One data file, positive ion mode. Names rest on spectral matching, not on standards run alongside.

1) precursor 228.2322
228.232 = 1.000 "C14H30NO+ precursor"
193.159 = 0.071
175.148 = 0.074
129.091 = 0.048
109.101 = 0.183 "C8H13+"
97.101 = 0.071 "C7H13+"
95.086 = 0.315 "C7H11+"
95.049 = 0.051
83.086 = 0.137 "C6H11+"
81.070 = 0.307 "C6H9+"
72.044 = 0.059 "C3H6NO+"
69.070 = 0.217 "C5H9+"
67.054 = 0.473 "C5H7+"
57.070 = 0.348 "C4H9+"
55.055 = 0.456 "C4H7+"
53.039 = 0.046 "C4H5+"
53.003 = 0.061
51.023 = 0.149 "C4H3+"
Result: C14H30NO+; most likely C14H29NO as [M+H]+. No structure assigned. RT 14.7 min.
Ranked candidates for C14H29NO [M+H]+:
  14-aminotetradecan-2-one, CC(=O)CCCCCCCCCCCCN: 0.06
  Tetradecanamide, CCCCCCCCCCCCCC(N)=O: 0.04
  not listed: 0.90

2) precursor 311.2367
293.227 = 0.485 "C22H29+ (H2O lost)"
141.070 = 0.284 "C11H9+"
129.070 = 0.288 "C10H9+"
128.062 = 0.327 "C10H8+•"
115.054 = 0.805 "C9H7+"
95.085 = 0.897 "C7H11+"
95.049 = 0.318 "C6H7O+"
93.070 = 0.244 "C7H9+"
91.054 = 0.970 "C7H7+"
83.086 = 0.337 "C6H11+"
81.070 = 0.439 "C6H9+"
79.054 = 0.364 "C6H7+"
71.086 = 0.499 "C5H11+"
69.070 = 0.867 "C5H9+"
67.054 = 1.000 "C5H7+"
65.039 = 0.431 "C5H5+"
57.070 = 0.877 "C4H9+"
55.055 = 0.479 "C4H7+"
Result: The ion is C22H31O+. RT 14.8 min.

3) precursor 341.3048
341.305 = 1.000 "C21H41O3+ precursor"
123.117 = 0.019
109.101 = 0.020
97.101 = 0.047 "C7H13+"
95.086 = 0.123 "C7H11+"
91.922 = 0.022
85.101 = 0.129 "C6H13+"
83.085 = 0.075 "C6H11+"
81.070 = 0.077 "C6H9+"
71.086 = 0.318 "C5H11+"
69.070 = 0.086 "C5H9+"
67.054 = 0.086 "C5H7+"
58.074 = 0.019
57.070 = 0.713 "C4H9+"
57.034 = 0.231 "C3H5O+"
55.055 = 0.108 "C4H7+"
Result: The ion is C21H41O3+. Likely class: Glycerolipids. RT 12.9 min.

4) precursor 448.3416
448.343 = 0.820 "C27H46NO4+ precursor"
144.102 = 0.044 "C7H14NO2+"
133.101 = 0.041 "C10H13+"
121.101 = 0.049 "C9H13+"
95.085 = 0.136 "C7H11+"
95.049 = 0.062
91.054 = 0.116 "C7H7+"
85.028 = 1.000 "C4H5O2+"
81.070 = 0.195 "C6H9+"
79.054 = 0.194 "C6H7+"
69.070 = 0.117 "C5H9+"
67.054 = 0.214 "C5H7+"
60.081 = 0.345 "C3H10N+"
58.065 = 0.049 "C3H8N+"
57.070 = 0.045 "C4H9+"
57.034 = 0.056 "C3H5O+"
55.055 = 0.123 "C4H7+"
53.039 = 0.105
Result: Lipid CAR 20:4 (C27H45NO4, [M+H]+), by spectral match. Double-bond position and branching are not determined. RT 14.7 min.

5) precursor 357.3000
357.301 = 0.491 "C21H41O4+ precursor"
339.290 = 0.391 "C21H39O3+ (H2O lost)"
265.252 = 0.622 "C18H33O+ (C3H8O3 lost)"
247.242 = 0.288 "C18H31+"
184.073 = 0.554
121.101 = 0.351 "C9H13+"
109.101 = 0.233 "C8H13+"
107.085 = 0.236 "C8H11+"
97.101 = 0.285 "C7H13+"
95.086 = 0.581 "C7H11+"
83.086 = 0.474 "C6H11+"
81.070 = 0.617 "C6H9+"
79.054 = 0.344 "C6H7+"
71.086 = 0.253 "C5H11+"
69.070 = 0.753 "C5H9+"
67.054 = 0.566 "C5H7+"
57.070 = 0.688 "C4H9+"
55.055 = 1.000 "C4H7+"
Result: C21H40O4, seen as [M+H]+: MG 18:1. The chain is known only by its carbons and double bonds. RT 12.9 min.

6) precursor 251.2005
251.202 = 0.476 "C16H27O2+ precursor"
233.191 = 0.120 "C16H25O+ (H2O lost)"
215.180 = 0.121 "C16H23+ (2 H2O lost)"
191.179 = 0.135 "C14H23+ (C2H4O2 lost)"
131.085 = 0.193 "C10H11+"
121.101 = 0.126 "C9H13+"
109.101 = 0.256 "C8H13+"
107.086 = 0.324 "C8H11+"
95.086 = 0.443 "C7H11+"
93.070 = 1.000 "C7H9+"
91.054 = 0.281 "C7H7+"
81.070 = 0.688 "C6H9+"
79.054 = 0.565 "C6H7+"
67.054 = 0.873 "C5H7+"
65.039 = 0.262 "C5H5+"
55.055 = 0.301 "C4H7+"
53.039 = 0.123 "C4H5+"
51.023 = 0.567 "C4H3+"
Result: The ion is C16H27O2+. RT 13.7 min.

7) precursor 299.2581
281.246 = 0.158
263.237 = 0.132 "C18H31O+ (2 H2O lost)"
111.117 = 0.227 "C8H15+"
109.101 = 0.283 "C8H13+"
104.107 = 0.110
97.101 = 0.546 "C7H13+"
95.086 = 0.530 "C7H11+"
86.097 = 0.115
83.086 = 0.607 "C6H11+"
81.070 = 0.551 "C6H9+"
79.054 = 0.128 "C6H7+"
69.070 = 0.888 "C5H9+"
67.054 = 0.619 "C5H7+"
58.065 = 0.117
57.070 = 0.377 "C4H9+"
56.965 = 0.343
55.055 = 1.000 "C4H7+"
53.003 = 0.103 "C3HO+"
Result: Level 4: C18H35O3+. RT 13.2 min.

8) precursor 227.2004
193.159 = 0.248 "C13H21O+ (CH6O lost)"
191.180 = 0.102 "C14H23+ (2 H2O lost)"
175.148 = 0.136 "C13H19+ (CH8O2 lost)"
109.101 = 0.288 "C8H13+"
107.086 = 0.093 "C8H11+"
95.086 = 0.561 "C7H11+"
95.049 = 0.230 "C6H7O+"
83.086 = 0.264 "C6H11+"
81.070 = 0.313 "C6H9+"
79.054 = 0.129 "C6H7+"
71.049 = 0.112 "C4H7O+"
69.070 = 0.531 "C5H9+"
67.054 = 0.650 "C5H7+"
57.070 = 0.538 "C4H9+"
55.055 = 1.000 "C4H7+"
53.039 = 0.233 "C4H5+"
53.003 = 0.132 "C3HO+"
51.023 = 0.269 "C4H3+"
Result: C14H27O2+; most likely C14H26O2 as [M+H]+. No structure assigned. RT 13.8 min.

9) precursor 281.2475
263.237 = 0.262 "C18H31O+ (H2O lost)"
245.226 = 0.158 "C18H29+ (2 H2O lost)"
119.086 = 0.172 "C9H11+"
111.117 = 0.185 "C8H15+"
109.101 = 0.201 "C8H13+"
97.101 = 0.436 "C7H13+"
95.086 = 0.529 "C7H11+"
93.070 = 0.146 "C7H9+"
91.054 = 0.164 "C7H7+"
83.086 = 0.468 "C6H11+"
81.070 = 0.590 "C6H9+"
79.054 = 0.145 "C6H7+"
71.086 = 0.181 "C5H11+"
69.070 = 0.941 "C5H9+"
67.054 = 0.551 "C5H7+"
57.070 = 0.471 "C4H9+"
55.055 = 1.000 "C4H7+"
53.003 = 0.137
Result: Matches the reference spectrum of FA 18:2: C18H32O2, ion [M+H]+. Double-bond position and branching are not determined. RT 15.3 min.

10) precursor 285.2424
285.243 = 1.000 "C17H33O3+ precursor"
229.217 = 0.031 "C14H29O2+ (C3H4O lost)"
211.206 = 0.044 "C14H27O+ (C3H6O2 lost)"
149.983 = 0.024
147.021 = 0.025
109.101 = 0.091 "C8H13+"
95.086 = 0.143 "C7H11+"
91.923 = 0.027
85.101 = 0.123 "C6H13+"
83.085 = 0.027 "C6H11+"
81.070 = 0.104 "C6H9+"
71.086 = 0.305 "C5H11+"
69.070 = 0.127 "C5H9+"
67.054 = 0.133 "C5H7+"
57.070 = 0.671 "C4H9+"
57.034 = 0.271 "C3H5O+"
55.055 = 0.094 "C4H7+"
53.003 = 0.038 "C3HO+"
Result: The ion is C17H33O3+. Likely class: Glycerolipids. RT 14.2 min.

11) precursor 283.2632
265.253 = 0.105 "C18H33O+ (H2O lost)"
247.242 = 0.224 "C18H31+ (2 H2O lost)"
149.133 = 0.088 "C11H17+"
109.101 = 0.102 "C8H13+"
97.101 = 0.115 "C7H13+"
97.065 = 0.129 "C6H9O+"
95.086 = 0.243 "C7H11+"
93.070 = 0.109 "C7H9+"
91.923 = 0.081
85.101 = 0.241 "C6H13+"
83.086 = 0.280 "C6H11+"
81.070 = 0.369 "C6H9+"
71.086 = 0.481 "C5H11+"
69.070 = 0.702 "C5H9+"
67.054 = 0.258 "C5H7+"
57.070 = 1.000 "C4H9+"
56.965 = 0.135
55.055 = 0.648 "C4H7+"
Result: The ion is C18H35O2+. RT 13.6 min.
Ranked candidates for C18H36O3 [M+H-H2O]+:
  2-Hydroxyethyl palmitate, CCCCCCCCCCCCCCCC(=O)OCCO: 0.22
  not listed: 0.78

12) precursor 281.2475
281.247 = 0.247 "C18H33O2+ precursor"
263.237 = 0.257 "C18H31O+ (H2O lost)"
245.226 = 0.173 "C18H29+ (2 H2O lost)"
111.117 = 0.185 "C8H15+"
109.101 = 0.246 "C8H13+"
97.101 = 0.497 "C7H13+"
95.086 = 0.443 "C7H11+"
93.070 = 0.162 "C7H9+"
83.086 = 0.576 "C6H11+"
81.070 = 0.561 "C6H9+"
79.054 = 0.160 "C6H7+"
71.086 = 0.176 "C5H11+"
69.070 = 0.889 "C5H9+"
67.054 = 0.477 "C5H7+"
57.070 = 0.396 "C4H9+"
56.965 = 0.525
55.055 = 1.000 "C4H7+"
53.003 = 0.201
Result: Tentative: FA 18:2 (C18H32O2, [M+H]+). Double-bond position and branching are not determined. May be an in-source fragment of scan 7. RT 13.2 min.

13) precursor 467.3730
450.366 = 0.202
449.363 = 0.639 "C28H49O4+ (H2O lost)"
431.352 = 1.000 "C28H47O3+ (2 H2O lost)"
413.341 = 0.371 "C28H45O2+ (3 H2O lost)"
403.360 = 0.120
389.343 = 0.120 "C26H45O2+ (C2H6O3 lost)"
105.070 = 0.312 "C8H9+"
95.086 = 0.207 "C7H11+"
95.049 = 0.247 "C6H7O+"
93.070 = 0.123 "C7H9+"
91.054 = 0.455 "C7H7+"
81.070 = 0.405 "C6H9+"
79.054 = 0.628 "C6H7+"
71.086 = 0.214 "C5H11+"
67.054 = 0.808 "C5H7+"
57.070 = 0.631 "C4H9+"
55.055 = 0.584 "C4H7+"
53.039 = 0.209 "C4H5+"
Result: Ion formula probably C28H51O5+. RT 14.6 min.

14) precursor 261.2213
261.221 = 1.000 "C18H29O+ precursor"
243.211 = 0.433 "C18H27+ (H2O lost)"
135.117 = 0.110 "C10H15+"
121.101 = 0.292 "C9H13+"
107.086 = 0.129 "C8H11+"
105.070 = 0.125 "C8H9+"
95.086 = 0.252 "C7H11+"
95.049 = 0.114 "C6H7O+"
93.070 = 0.457 "C7H9+"
91.054 = 0.381 "C7H7+"
81.070 = 0.440 "C6H9+"
79.054 = 0.441 "C6H7+"
69.070 = 0.120 "C5H9+"
67.054 = 0.655 "C5H7+"
65.039 = 0.257 "C5H5+"
55.055 = 0.285 "C4H7+"
53.039 = 0.209 "C4H5+"
51.023 = 0.376 "C4H3+"
Result: The ion is C18H29O+. RT 14.5 min.

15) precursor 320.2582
320.258 = 1.000 "C20H34NO2+ precursor"
302.249 = 0.056 "C20H32NO+ (H2O lost)"
135.117 = 0.038 "C10H15+"
133.101 = 0.038 "C10H13+"
109.101 = 0.064 "C8H13+"
95.085 = 0.124 "C7H11+"
95.049 = 0.044 "C6H7O+"
93.070 = 0.046 "C7H9+"
91.054 = 0.118 "C7H7+"
82.065 = 0.054 "C5H8N+"
81.070 = 0.243 "C6H9+"
79.054 = 0.065 "C6H7+"
69.070 = 0.041 "C5H9+"
67.054 = 0.204 "C5H7+"
67.042 = 0.049
56.965 = 0.045
55.055 = 0.140 "C4H7+"
53.039 = 0.055 "C4H5+"
Result: The ion is C20H34NO2+. RT 14.6 min.

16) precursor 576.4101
576.410 = 0.416 "C30H58NO9+ precursor"
277.217 = 0.198 "C18H29O2+"
233.190 = 0.131 "C16H25O+"
191.107 = 0.038
177.112 = 0.073 "C8H17O4+"
165.091 = 0.070 "C10H13O2+"
133.086 = 0.507 "C6H13O3+"
121.065 = 0.072 "C8H9O+"
95.868 = 0.038
95.049 = 0.053 "C6H7O+"
91.924 = 0.136
91.054 = 0.139 "C7H7+"
89.060 = 0.649 "C4H9O2+"
87.044 = 0.065 "C4H7O2+"
67.894 = 0.036
57.070 = 1.000 "C4H9+"
56.965 = 0.049
53.039 = 0.043 "C4H5+"
Result: C30H58NO9+; most likely C30H54O9 as [M+NH4]+. No structure assigned. RT 12.8 min.
Ranked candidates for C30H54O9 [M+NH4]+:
  Anapoe-X-114, CC(C)(C)CC(C)(C)c1ccc(OCCOCCOCCOCCOCCOCCOCCOCCO)cc1: 0.53
  CCCCCCCCc1ccc(OCCOCCOCCOCCOCCOCCOCCOCCO)cc1: 0.11
  not listed: 0.36

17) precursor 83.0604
83.060 = 0.308 "C4H7N2+ precursor"
56.960 = 0.054
56.050 = 1.000 "C3H6N+ (HCN lost)"
53.003 = 0.101
Result: C4H7N2+; most likely C4H6N2 as [M+H]+. No structure assigned. RT 14.1 min.
Ranked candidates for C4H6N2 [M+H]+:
  Fomepizole, Cc1cn[nH]c1: 0.42
  1-Methylimidazole, Cn1ccnc1: 0.09
  4-methylimidazole, Cc1cnc[nH]1: 0.04
  not listed: 0.45

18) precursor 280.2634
280.264 = 0.646 "C18H34NO+ precursor"
263.237 = 0.460 "C18H31O+ (NH3 lost)"
245.227 = 0.319 "C18H29+ (H2O + NH3 lost)"
109.101 = 0.404 "C8H13+"
105.070 = 0.107 "C8H9+"
97.101 = 0.230 "C7H13+"
95.086 = 0.807 "C7H11+"
93.070 = 0.170 "C7H9+"
86.060 = 0.095 "C4H8NO+"
83.086 = 0.500 "C6H11+"
81.070 = 0.873 "C6H9+"
79.054 = 0.187 "C6H7+"
69.070 = 0.708 "C5H9+"
67.054 = 0.744 "C5H7+"
57.070 = 0.500 "C4H9+"
55.055 = 1.000 "C4H7+"
53.039 = 0.202 "C4H5+"
53.003 = 0.100 "C3HO+"
Result: The ion is C18H34NO+. RT 14.9 min.

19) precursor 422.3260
422.326 = 0.616 "C25H44NO4+ precursor"
367.196 = 0.239
163.015 = 0.048
124.999 = 0.046
109.101 = 0.110 "C8H13+"
95.086 = 0.209 "C7H11+"
91.054 = 0.046 "C7H7+"
86.097 = 0.251 "C5H12N+"
85.028 = 1.000 "C4H5O2+"
81.070 = 0.198 "C6H9+"
71.073 = 0.189
67.054 = 0.300 "C5H7+"
60.081 = 0.363 "C3H10N+"
58.065 = 0.050 "C3H8N+"
57.034 = 0.122 "C3H5O+"
56.965 = 0.355
56.050 = 0.054 "C3H6N+"
55.055 = 0.150 "C4H7+"
Result: The ion is C25H44NO4+. Likely class: Fatty Acyls. RT 13.5 min.

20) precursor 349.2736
349.273 = 0.531 "C22H37O3+ precursor"
332.266 = 0.241
331.263 = 1.000 "C22H35O2+ (H2O lost)"
313.253 = 0.181 "C22H33O+ (2 H2O lost)"
184.074 = 0.164
107.049 = 0.136 "C7H7O+"
95.086 = 0.225 "C7H11+"
95.049 = 0.425 "C6H7O+"
93.070 = 0.175 "C7H9+"
91.054 = 0.404 "C7H7+"
81.070 = 0.327 "C6H9+"
79.054 = 0.392 "C6H7+"
69.070 = 0.154 "C5H9+"
67.054 = 0.384 "C5H7+"
65.039 = 0.215 "C5H5+"
55.055 = 0.362 "C4H7+"
55.018 = 0.150 "C3H3O+"
53.039 = 0.333 "C4H5+"
Result: The ion is C22H37O3+. RT 13.6 min.

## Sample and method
Organism or sample type: Homo sapiens
Instrument: Q Exactive
Sample: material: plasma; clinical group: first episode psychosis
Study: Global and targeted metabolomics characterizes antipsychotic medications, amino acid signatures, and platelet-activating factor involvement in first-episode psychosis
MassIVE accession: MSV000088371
